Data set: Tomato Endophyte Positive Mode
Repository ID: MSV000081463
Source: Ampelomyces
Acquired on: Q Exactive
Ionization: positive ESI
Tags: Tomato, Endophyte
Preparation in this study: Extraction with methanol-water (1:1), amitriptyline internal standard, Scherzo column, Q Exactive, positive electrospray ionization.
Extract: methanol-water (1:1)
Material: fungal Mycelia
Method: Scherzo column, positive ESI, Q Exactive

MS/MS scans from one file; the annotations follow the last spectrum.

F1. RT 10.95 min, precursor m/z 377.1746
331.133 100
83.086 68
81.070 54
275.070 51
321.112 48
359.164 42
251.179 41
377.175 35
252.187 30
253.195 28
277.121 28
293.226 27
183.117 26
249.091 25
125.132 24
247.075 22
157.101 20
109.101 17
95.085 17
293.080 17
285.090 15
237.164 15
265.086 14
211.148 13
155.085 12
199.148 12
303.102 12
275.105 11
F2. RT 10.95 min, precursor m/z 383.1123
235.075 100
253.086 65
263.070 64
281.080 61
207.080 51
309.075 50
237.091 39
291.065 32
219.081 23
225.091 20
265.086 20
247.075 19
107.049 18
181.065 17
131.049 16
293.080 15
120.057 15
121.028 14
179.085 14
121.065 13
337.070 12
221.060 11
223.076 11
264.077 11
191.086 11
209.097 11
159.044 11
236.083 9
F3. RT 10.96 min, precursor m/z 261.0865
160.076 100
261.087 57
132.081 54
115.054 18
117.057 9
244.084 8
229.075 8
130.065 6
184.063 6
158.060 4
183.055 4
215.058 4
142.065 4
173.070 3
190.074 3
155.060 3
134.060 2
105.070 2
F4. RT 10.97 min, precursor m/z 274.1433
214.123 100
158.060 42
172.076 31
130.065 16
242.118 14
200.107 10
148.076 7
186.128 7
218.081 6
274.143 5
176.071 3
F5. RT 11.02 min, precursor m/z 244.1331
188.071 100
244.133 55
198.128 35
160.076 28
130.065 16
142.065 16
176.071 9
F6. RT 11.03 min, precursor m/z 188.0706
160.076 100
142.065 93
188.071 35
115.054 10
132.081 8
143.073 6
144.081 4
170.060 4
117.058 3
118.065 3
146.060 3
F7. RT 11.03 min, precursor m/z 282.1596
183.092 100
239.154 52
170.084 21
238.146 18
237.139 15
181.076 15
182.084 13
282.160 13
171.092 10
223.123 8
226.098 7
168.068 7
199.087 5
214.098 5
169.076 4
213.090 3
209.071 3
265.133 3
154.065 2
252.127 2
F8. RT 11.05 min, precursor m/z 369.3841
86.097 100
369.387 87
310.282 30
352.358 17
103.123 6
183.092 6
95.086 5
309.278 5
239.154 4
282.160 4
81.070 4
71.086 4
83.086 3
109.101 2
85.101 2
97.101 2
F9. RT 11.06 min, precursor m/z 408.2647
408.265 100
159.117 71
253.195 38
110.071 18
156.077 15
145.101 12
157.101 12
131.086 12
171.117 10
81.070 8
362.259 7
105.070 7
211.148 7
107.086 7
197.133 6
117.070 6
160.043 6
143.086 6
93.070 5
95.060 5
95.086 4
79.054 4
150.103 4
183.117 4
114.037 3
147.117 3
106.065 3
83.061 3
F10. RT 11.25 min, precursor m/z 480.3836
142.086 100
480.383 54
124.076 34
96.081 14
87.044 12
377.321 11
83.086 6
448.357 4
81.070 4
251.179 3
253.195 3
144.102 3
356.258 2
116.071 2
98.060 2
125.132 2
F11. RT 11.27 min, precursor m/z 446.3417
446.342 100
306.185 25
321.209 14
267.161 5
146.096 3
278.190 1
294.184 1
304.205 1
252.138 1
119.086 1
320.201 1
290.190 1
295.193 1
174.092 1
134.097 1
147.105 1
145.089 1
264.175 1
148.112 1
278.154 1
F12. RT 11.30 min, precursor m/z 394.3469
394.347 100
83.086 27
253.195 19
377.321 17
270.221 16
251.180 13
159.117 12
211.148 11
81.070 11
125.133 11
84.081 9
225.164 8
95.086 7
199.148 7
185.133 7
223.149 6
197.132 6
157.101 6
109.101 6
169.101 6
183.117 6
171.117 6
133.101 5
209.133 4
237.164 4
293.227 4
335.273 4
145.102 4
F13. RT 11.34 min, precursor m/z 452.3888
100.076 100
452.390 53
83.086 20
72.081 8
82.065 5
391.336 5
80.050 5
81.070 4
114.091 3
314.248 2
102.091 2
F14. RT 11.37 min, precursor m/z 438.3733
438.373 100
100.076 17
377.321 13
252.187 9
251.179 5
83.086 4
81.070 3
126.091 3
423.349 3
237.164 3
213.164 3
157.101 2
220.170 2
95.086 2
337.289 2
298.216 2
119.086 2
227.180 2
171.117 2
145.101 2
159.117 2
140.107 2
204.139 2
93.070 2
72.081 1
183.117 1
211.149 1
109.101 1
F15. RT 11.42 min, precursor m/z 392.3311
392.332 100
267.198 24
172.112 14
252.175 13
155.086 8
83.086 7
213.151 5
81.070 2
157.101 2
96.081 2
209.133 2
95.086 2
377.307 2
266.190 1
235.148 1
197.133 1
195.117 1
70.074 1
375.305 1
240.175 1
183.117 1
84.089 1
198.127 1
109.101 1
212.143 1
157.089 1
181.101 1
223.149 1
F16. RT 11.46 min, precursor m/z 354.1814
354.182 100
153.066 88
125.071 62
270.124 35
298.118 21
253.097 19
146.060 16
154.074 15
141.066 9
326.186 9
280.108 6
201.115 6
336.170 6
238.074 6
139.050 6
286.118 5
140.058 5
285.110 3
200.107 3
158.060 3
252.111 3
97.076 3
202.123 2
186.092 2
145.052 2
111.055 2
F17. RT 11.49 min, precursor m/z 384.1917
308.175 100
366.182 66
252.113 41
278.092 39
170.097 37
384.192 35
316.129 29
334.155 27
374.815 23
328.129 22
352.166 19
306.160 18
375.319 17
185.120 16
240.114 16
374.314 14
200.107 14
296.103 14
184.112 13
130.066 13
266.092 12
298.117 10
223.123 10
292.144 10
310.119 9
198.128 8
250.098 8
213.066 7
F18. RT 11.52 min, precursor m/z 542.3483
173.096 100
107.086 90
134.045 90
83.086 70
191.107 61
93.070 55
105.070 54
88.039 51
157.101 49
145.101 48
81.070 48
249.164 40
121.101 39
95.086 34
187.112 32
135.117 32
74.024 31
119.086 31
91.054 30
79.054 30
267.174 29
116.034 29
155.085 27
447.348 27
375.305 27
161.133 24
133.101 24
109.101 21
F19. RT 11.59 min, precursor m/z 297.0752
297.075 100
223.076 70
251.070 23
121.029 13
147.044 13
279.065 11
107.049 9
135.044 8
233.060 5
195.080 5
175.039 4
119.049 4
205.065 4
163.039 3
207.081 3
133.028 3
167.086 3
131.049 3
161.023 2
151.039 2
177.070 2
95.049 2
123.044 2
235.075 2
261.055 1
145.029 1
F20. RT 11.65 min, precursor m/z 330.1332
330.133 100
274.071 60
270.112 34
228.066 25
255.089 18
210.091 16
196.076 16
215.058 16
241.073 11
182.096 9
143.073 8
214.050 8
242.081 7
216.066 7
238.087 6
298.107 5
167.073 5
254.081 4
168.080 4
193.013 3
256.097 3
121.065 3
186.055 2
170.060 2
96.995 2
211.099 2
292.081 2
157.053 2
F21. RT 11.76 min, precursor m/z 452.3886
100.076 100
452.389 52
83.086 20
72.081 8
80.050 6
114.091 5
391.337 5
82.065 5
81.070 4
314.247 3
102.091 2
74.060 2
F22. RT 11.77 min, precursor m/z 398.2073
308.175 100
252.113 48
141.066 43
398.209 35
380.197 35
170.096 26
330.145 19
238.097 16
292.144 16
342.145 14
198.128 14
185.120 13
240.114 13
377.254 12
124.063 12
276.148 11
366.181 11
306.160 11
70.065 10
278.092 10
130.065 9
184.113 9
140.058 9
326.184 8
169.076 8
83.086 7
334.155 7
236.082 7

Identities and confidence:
F1 (377.1746): Formula only (level 4): ion C24H25O4+; adduct uncertain.
Peak formulas, by exact mass: 81.070 = C6H9+ | 83.086 = C6H11+ | 95.085 = C7H11+ | 109.101 = C8H13+ | 125.132 = C9H17+ | 155.085 = C12H11+ | 157.101 = C12H13+ | 183.117 = C14H15+ | 199.148 = C15H19+ | 211.148 = C16H19+ | 237.164 = C18H21+ | 247.075 = C17H11O2+ | 249.091 = C17H13O2+ | 265.086 = C17H13O3+ | 275.070 = C18H11O3+ | 275.105 = C19H15O2+ | 277.121 = C19H17O2+ | 293.080 = C18H13O4+ (loss of C6H12) | 303.102 = C20H15O3+ (loss of C4H10O) | 321.112 = C20H17O4+ (loss of C4H8) | 331.133 = C22H19O3+ (loss of C2H6O) | 359.164 = C24H23O3+ (loss of H2O) | 377.175 = C24H25O4+ precursor
F2 (383.1123): Composition C21H19O7+; not identified further.
Peak formulas, by exact mass: 107.049 = C7H7O+ | 120.057 = C8H8O+• | 121.028 = C7H5O2+ | 121.065 = C8H9O+ | 131.049 = C9H7O+ | 159.044 = C10H7O2+ | 179.085 = C14H11+ | 181.065 = C13H9O+ | 191.086 = C15H11+ | 207.080 = C15H11O+ | 209.097 = C15H13O+ | 219.081 = C16H11O+ | 221.060 = C15H9O2+ | 223.076 = C15H11O2+ | 225.091 = C15H13O2+ | 235.075 = C16H11O2+ | 237.091 = C16H13O2+ | 247.075 = C17H11O2+ | 253.086 = C16H13O3+ | 263.070 = C17H11O3+ | 265.086 = C17H13O3+ | 281.080 = C17H13O4+ | 291.065 = C18H11O4+ (loss of C3H8O3) | 293.080 = C18H13O4+ (loss of C3H6O3) | 309.075 = C18H13O5+ (loss of C3H6O2) | 337.070 = C19H13O6+ (loss of C2H6O)
F3 (261.0865): Composition C13H13N2O4+; not identified further.
Peak formulas, by exact mass: 115.054 = C9H7+ | 130.065 = C9H8N+ | 132.081 = C9H10N+ | 158.060 = C10H8NO+ | 160.076 = C10H10NO+ | 183.055 = C11H7N2O+ (loss of C2H6O3) | 261.087 = C13H13N2O4+ precursor
F4 (274.1433): C16H20NO3+; most likely C16H19NO3 as [M+H]+. No structure assigned.
Possible structures for C16H19NO3 [M+H]+ (probability): 0.08 C=CC(C)(C)C1(CC(=O)OC)C(=O)Nc2ccccc21 | 0.06 COC(=O)CC1(CC=C(C)C)C(=O)Nc2ccccc21 (in silico) | 0.04 Chaetoindolin A, CC(=O)CC1(O)C(=O)Nc2ccc(CC=C(C)C)cc21 | 0.82 not listed
Peak formulas, by exact mass: 130.065 = C9H8N+ | 148.076 = C9H10NO+ | 158.060 = C10H8NO+ | 172.076 = C11H10NO+ | 186.128 = C13H16N+ (loss of C3H4O3) | 200.107 = C13H14NO+ (loss of C3H6O2) | 214.123 = C14H16NO+ (loss of C2H4O2) | 218.081 = C12H12NO3+ (loss of C4H8) | 242.118 = C15H16NO2+ (loss of CH4O) | 274.143 = C16H20NO3+ precursor
F5 (244.1331): C15H18NO2+; most likely C15H17NO2 as [M+H]+. No structure assigned. Estimated probability 0.96.
Peak formulas, by exact mass: 130.065 = C9H8N+ | 142.065 = C10H8N+ | 160.076 = C10H10NO+ (loss of C5H8O) | 176.071 = C10H10NO2+ (loss of C5H8) | 188.071 = C11H10NO2+ (loss of C4H8) | 198.128 = C14H16N+ (loss of CH2O2) | 244.133 = C15H18NO2+ precursor
F6 (188.0706): Composition C11H10NO2+; not identified further. Estimated probability 1.00. Possibly an in-source product of F5.
Peak formulas, by exact mass: 115.054 = C9H7+ (loss of C2H3NO2) | 132.081 = C9H10N+ (loss of C2O2) | 142.065 = C10H8N+ (loss of CH2O2) | 144.081 = C10H10N+ (loss of CO2) | 160.076 = C10H10NO+ (loss of CO) | 188.071 = C11H10NO2+ precursor
F7 (282.1596): C17H20N3O+; most likely C17H19N3O as [M+H]+. No structure assigned. Estimated probability 0.93.
Possible structures for C17H19N3O [M+H]+ (probability): 0.15 CC12CCC(C(N)=O)(c3nc4ccccc4nc31)C2(C)C | 0.05 CC1(C)CCc2c(-c3ccc4c(c3)CNC4=O)n[nH]c2C1 | 0.80 not listed
Peak formulas, by exact mass: 169.076 = C11H9N2+ | 170.084 = C11H10N2+• | 171.092 = C11H11N2+ | 181.076 = C12H9N2+ | 182.084 = C12H10N2+• | 183.092 = C12H11N2+ (loss of C5H9NO) | 199.087 = C12H11N2O+ (loss of C5H9N) | 214.098 = C12H12N3O+ (loss of C5H8) | 223.123 = C15H15N2+ (loss of C2H5NO) | 226.098 = C13H12N3O+ (loss of C4H8) | 237.139 = C16H17N2+ (loss of CH3NO) | 238.146 = C16H18N2+• | 239.154 = C16H19N2+ (loss of HNCO) | 282.160 = C17H20N3O+ precursor
F8 (369.3841): C23H48N2O, [M+H]+: CCCCCCCCCCCCCCCCCC(=O)NCCCCCN or an isomer (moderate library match). Branching and double-bond position are not determined by this spectrum.
Peak formulas, by exact mass: 85.101 = C6H13+ | 86.097 = C5H12N+ | 95.086 = C7H11+ | 97.101 = C7H13+ | 103.123 = C5H15N2+ | 109.101 = C8H13+ | 352.358 = C23H46NO+ (loss of NH3) | 369.387 = C23H49N2O+ precursor
F9 (408.2647): Formula C25H33N3O2 ([M+H]+), rings plus double bonds: 11. No structure assigned.
Peak formulas, by exact mass: 79.054 = C6H7+ | 81.070 = C6H9+ | 83.061 = C4H7N2+ | 93.070 = C7H9+ | 95.060 = C5H7N2+ | 95.086 = C7H11+ | 105.070 = C8H9+ | 106.065 = C7H8N+ | 107.086 = C8H11+ | 110.071 = C5H8N3+ | 117.070 = C9H9+ | 131.086 = C10H11+ | 143.086 = C11H11+ | 145.101 = C11H13+ | 147.117 = C11H15+ | 150.103 = C8H12N3+ | 156.077 = C6H10N3O2+ | 157.101 = C12H13+ | 159.117 = C12H15+ | 171.117 = C13H15+ | 183.117 = C14H15+ | 197.133 = C15H17+ | 211.148 = C16H19+ | 253.195 = C19H25+ | 362.259 = C24H32N3+ (loss of CH2O2) | 408.265 = C25H34N3O2+ precursor
F10 (480.3836): Precursor ion composition C32H50NO2+; no structure assigned.
Peak formulas, by exact mass: 83.086 = C6H11+ | 87.044 = C4H7O2+ | 96.081 = C6H10N+ | 124.076 = C7H10NO+ | 142.086 = C7H12NO2+ | 377.321 = C28H41+ | 448.357 = C31H46NO+ (loss of CH4O) | 480.383 = C32H50NO2+ precursor
F11 (446.3417): Tentative composition C31H44NO+.
Peak formulas, by exact mass: 146.096 = C10H12N+ | 267.161 = C18H21NO+• | 278.190 = C20H24N+ | 306.185 = C21H24NO+ | 321.209 = C22H27NO+• | 446.342 = C31H44NO+ precursor
F12 (394.3469): Composition C28H44N+; not identified further. Estimated probability 0.90.
Peak formulas, by exact mass: 81.070 = C6H9+ | 83.086 = C6H11+ | 84.081 = C5H10N+ | 95.086 = C7H11+ | 109.101 = C8H13+ | 125.133 = C9H17+ | 133.101 = C10H13+ | 145.102 = C11H13+ | 157.101 = C12H13+ | 159.117 = C12H15+ | 169.101 = C13H13+ | 171.117 = C13H15+ | 183.117 = C14H15+ | 185.133 = C14H17+ | 197.132 = C15H17+ | 199.148 = C15H19+ | 209.133 = C16H17+ | 211.148 = C16H19+ | 223.149 = C17H19+ | 225.164 = C17H21+ | 237.164 = C18H21+ | 251.180 = C19H23+ | 253.195 = C19H25+ | 270.221 = C19H28N+ | 293.227 = C22H29+ | 335.273 = C25H35+ (loss of C3H9N) | 377.321 = C28H41+ (loss of NH3) | 394.347 = C28H44N+ precursor
F13 (452.3888): Tentative composition C31H50NO+.
Peak formulas, by exact mass: 72.081 = C4H10N+ | 80.050 = C5H6N+ | 82.065 = C5H8N+ | 83.086 = C6H11+ | 100.076 = C5H10NO+ | 391.336 = C29H43+ (loss of C2H7NO) | 452.390 = C31H50NO+ precursor
F14 (438.3733): Formula C30H47NO ([M+H]+), rings plus double bonds: 8. No structure assigned.
Peak formulas, by exact mass: 72.081 = C4H10N+ | 81.070 = C6H9+ | 83.086 = C6H11+ | 93.070 = C7H9+ | 95.086 = C7H11+ | 100.076 = C5H10NO+ | 109.101 = C8H13+ | 119.086 = C9H11+ | 126.091 = C7H12NO+ | 140.107 = C8H14NO+ | 145.101 = C11H13+ | 157.101 = C12H13+ | 159.117 = C12H15+ | 171.117 = C13H15+ | 183.117 = C14H15+ | 204.139 = C13H18NO+ | 211.149 = C16H19+ | 213.164 = C16H21+ | 220.170 = C14H22NO+ | 227.180 = C17H23+ | 237.164 = C18H21+ | 251.179 = C19H23+ | 252.187 = C19H24+• | 298.216 = C20H28NO+ | 337.289 = C25H37+ | 377.321 = C28H41+ (loss of C2H7NO) | 423.349 = C29H45NO+• | 438.373 = C30H48NO+ precursor
F15 (392.3311): Composition C28H42N+; not identified further. Estimated probability 0.95.
Peak formulas, by exact mass: 81.070 = C6H9+ | 83.086 = C6H11+ | 95.086 = C7H11+ | 96.081 = C6H10N+ | 155.086 = C12H11+ | 157.101 = C12H13+ | 172.112 = C12H14N+ | 183.117 = C14H15+ | 195.117 = C15H15+ | 197.133 = C15H17+ | 198.127 = C14H16N+ | 209.133 = C16H17+ | 213.151 = C15H19N+• | 235.148 = C18H19+ | 240.175 = C17H22N+ | 252.175 = C18H22N+ | 266.190 = C19H24N+ | 267.198 = C19H25N+• | 375.305 = C28H39+ (loss of NH3) | 392.332 = C28H42N+ precursor
F16 (354.1814): C20H24N3O3+; most likely C20H23N3O3 as [M+H]+. No structure assigned. Class: Indoles and derivatives.
Possible structures for C20H23N3O3 [M+H]+ (probability): 0.40 Astepyrazinol B, COc1nc(C)c(=O)[nH]c1CC1C(=O)Nc2c(CC=C(C)C)cccc21 | 0.60 not listed
Peak formulas, by exact mass: 125.071 = C6H9N2O+ | 139.050 = C6H7N2O2+ | 141.066 = C6H9N2O2+ | 146.060 = C9H8NO+ | 153.066 = C7H9N2O2+ | 154.074 = C7H10N2O2+• | 253.097 = C15H13N2O2+ | 270.124 = C15H16N3O2+ (loss of C5H8O) | 280.108 = C16H14N3O2+ (loss of C4H10O) | 286.118 = C15H16N3O3+ (loss of C5H8) | 298.118 = C16H16N3O3+ (loss of C4H8) | 326.186 = C19H24N3O2+ (loss of CO) | 336.170 = C20H22N3O2+ (loss of H2O) | 354.182 = C20H24N3O3+ precursor
F17 (384.1917): C21H26N3O4+; most likely C21H25N3O4 as [M+H]+. No structure assigned. Estimated probability 0.88.
Peak formulas, by exact mass: 130.066 = C9H8N+ | 170.097 = C12H12N+ | 184.112 = C13H14N+ | 185.120 = C13H15N+• | 198.128 = C14H16N+ | 200.107 = C13H14NO+ | 213.066 = C12H9N2O2+ | 223.123 = C15H15N2+ | 240.114 = C14H14N3O+ | 250.098 = C15H12N3O+ | 252.113 = C15H14N3O+ | 266.092 = C15H12N3O2+ | 292.144 = C18H18N3O+ (loss of C3H8O3) | 296.103 = C16H14N3O3+ (loss of C5H12O) | 306.160 = C19H20N3O+ (loss of C2H6O3) | 308.175 = C19H22N3O+ (loss of C2H4O3) | 310.119 = C17H16N3O3+ (loss of C4H10O) | 316.129 = C16H18N3O4+ (loss of C5H8) | 328.129 = C17H18N3O4+ (loss of C4H8) | 334.155 = C20H20N3O2+ (loss of CH6O2) | 352.166 = C20H22N3O3+ (loss of CH4O) | 366.182 = C21H24N3O3+ (loss of H2O) | 384.192 = C21H26N3O4+ precursor
F18 (542.3483): Composition C32H48NO6+; not identified further. Class: Steroids and steroid derivatives. Estimated probability 0.94.
Peak formulas, by exact mass: 74.024 = C2H4NO2+ | 79.054 = C6H7+ | 81.070 = C6H9+ | 83.086 = C6H11+ | 88.039 = C3H6NO2+ | 91.054 = C7H7+ | 93.070 = C7H9+ | 95.086 = C7H11+ | 105.070 = C8H9+ | 107.086 = C8H11+ | 109.101 = C8H13+ | 116.034 = C4H6NO3+ | 119.086 = C9H11+ | 121.101 = C9H13+ | 133.101 = C10H13+ | 134.045 = C4H8NO4+ | 135.117 = C10H15+ | 145.101 = C11H13+ | 155.085 = C12H11+ | 157.101 = C12H13+ | 161.133 = C12H17+ | 173.096 = C12H13O+ | 187.112 = C13H15O+ | 191.107 = C12H15O2+ | 249.164 = C19H21+ | 267.174 = C19H23O+ | 375.305 = C28H39+
F19 (297.0752): C17H12O5, [M+H]+, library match (level 2). SMILES O=C1OC(=Cc2ccc(O)cc2)C(=O)C1c1ccc(O)cc1.
Peak formulas, by exact mass: 107.049 = C7H7O+ | 119.049 = C8H7O+ | 121.029 = C7H5O2+ | 123.044 = C7H7O2+ | 131.049 = C9H7O+ | 133.028 = C8H5O2+ | 135.044 = C8H7O2+ | 147.044 = C9H7O2+ coumaroyl acylium | 151.039 = C8H7O3+ | 161.023 = C9H5O3+ | 163.039 = C9H7O3+ | 167.086 = C13H11+ | 175.039 = C10H7O3+ | 177.070 = C14H9+ | 195.080 = C14H11O+ | 205.065 = C15H9O+ (loss of C2H4O4) | 207.081 = C15H11O+ (loss of C2H2O4) | 223.076 = C15H11O2+ (loss of C2H2O3) | 233.060 = C16H9O2+ (loss of CH2O2 + H2O) | 235.075 = C16H11O2+ (loss of CH2O3) | 251.070 = C16H11O3+ (loss of CH2O2) | 261.055 = C17H9O3+ (loss of 2 H2O) | 279.065 = C17H11O4+ (loss of H2O) | 297.075 = C17H13O5+ precursor
F20 (330.1332): Composition C18H20NO5+; not identified further. Estimated probability 0.95.
Peak formulas, by exact mass: 121.065 = C8H9O+ | 143.073 = C10H9N+• | 168.080 = C12H10N+ | 170.060 = C11H8NO+ | 182.096 = C13H12N+ | 186.055 = C11H8NO2+ | 193.013 = C9H5O5+ | 196.076 = C13H10NO+ | 210.091 = C14H12NO+ | 214.050 = C12H8NO3+ | 215.058 = C12H9NO3+• | 216.066 = C12H10NO3+ | 228.066 = C13H10NO3+ | 238.087 = C15H12NO2+ (loss of C3H8O3) | 241.073 = C14H11NO3+• | 242.081 = C14H12NO3+ (loss of C4H8O2) | 254.081 = C15H12NO3+ (loss of C3H8O2) | 255.089 = C15H13NO3+• | 256.097 = C15H14NO3+ (loss of C3H6O2) | 270.112 = C16H16NO3+ (loss of C2H4O2) | 274.071 = C14H12NO5+ (loss of C4H8) | 298.107 = C17H16NO4+ (loss of CH4O) | 330.133 = C18H20NO5+ precursor
F21 (452.3886): Tentative composition C31H50NO+. Estimated probability 0.53.
Peak formulas, by exact mass: 72.081 = C4H10N+ | 80.050 = C5H6N+ | 81.070 = C6H9+ | 82.065 = C5H8N+ | 83.086 = C6H11+ | 100.076 = C5H10NO+ | 114.091 = C6H12NO+ | 391.337 = C29H43+ (loss of C2H7NO) | 452.389 = C31H50NO+ precursor
F22 (398.2073): C22H28N3O4+; most likely C22H27N3O4 as [M+H]+. No structure assigned. Estimated probability 0.82.
Peak formulas, by exact mass: 70.065 = C4H8N+ | 83.086 = C6H11+ | 124.063 = C6H8N2O+• | 130.065 = C9H8N+ | 141.066 = C6H9N2O2+ | 169.076 = C11H9N2+ | 170.096 = C12H12N+ | 184.113 = C13H14N+ | 185.120 = C13H15N+• | 198.128 = C14H16N+ | 236.082 = C14H10N3O+ | 238.097 = C14H12N3O+ | 252.113 = C15H14N3O+ | 276.148 = C15H20N2O3+• | 292.144 = C18H18N3O+ | 306.160 = C19H20N3O+ (loss of C3H8O3) | 308.175 = C19H22N3O+ (loss of C3H6O3) | 330.145 = C17H20N3O4+ (loss of C5H8) | 334.155 = C20H20N3O2+ (loss of C2H8O2) | 342.145 = C18H20N3O4+ (loss of C4H8) | 366.181 = C21H24N3O3+ (loss of CH4O) | 380.197 = C22H26N3O3+ (loss of H2O) | 398.209 = C22H28N3O4+ precursor
